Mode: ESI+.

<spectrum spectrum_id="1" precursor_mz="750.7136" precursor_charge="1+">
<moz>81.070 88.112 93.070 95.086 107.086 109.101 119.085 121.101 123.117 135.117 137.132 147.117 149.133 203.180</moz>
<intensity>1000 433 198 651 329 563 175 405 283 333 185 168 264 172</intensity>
<annotation>"C6H9+" "" "C7H9+" "C7H11+" "C8H11+" "C8H13+" "C9H11+" "C9H13+" "C9H15+" "C10H15+" "C10H17+" "C11H15+" "C11H17+" "C15H23+"</annotation>
</spectrum>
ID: Ion formula C51H92NO2+; adduct and structure open. (p = 0.92). Observed at 625 s. Collision energy 30.

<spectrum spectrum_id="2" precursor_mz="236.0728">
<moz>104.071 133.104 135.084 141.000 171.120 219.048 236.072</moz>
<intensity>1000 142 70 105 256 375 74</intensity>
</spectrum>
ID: Unassigned. Observed at 626 s. Collision energy 30.

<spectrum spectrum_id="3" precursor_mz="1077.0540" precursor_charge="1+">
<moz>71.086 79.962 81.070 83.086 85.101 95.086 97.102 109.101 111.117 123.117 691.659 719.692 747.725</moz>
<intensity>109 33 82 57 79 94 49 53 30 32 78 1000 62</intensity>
<annotation>"C5H11+" "" "C6H9+" "C6H11+" "C6H13+" "C7H11+" "C7H13+" "C8H13+" "" "" "C45H87O4+" "C47H91O4+" "C49H95O4+"</annotation>
</spectrum>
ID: C69H138NO6+; most likely C69H134O6 as [M+NH4]+. No structure assigned. (p = 1.00). Observed at 740 s. Collision energy 30.

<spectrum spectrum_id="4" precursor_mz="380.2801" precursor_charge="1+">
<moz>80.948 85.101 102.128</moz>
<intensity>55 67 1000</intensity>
<annotation>"" "C6H13+" "C6H16N+"</annotation>
</spectrum>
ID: Ion formula probably C22H38NO4+. (p = 0.82). Observed at 759 s. Collision energy 30.

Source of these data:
Sample origin: Arabidopsis thaliana
Acquired on: Thermo Q Exactive HF hybrid Orbitrap
This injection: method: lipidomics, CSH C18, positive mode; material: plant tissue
Study: Arabidopsis Nit1 knockout metabolomics
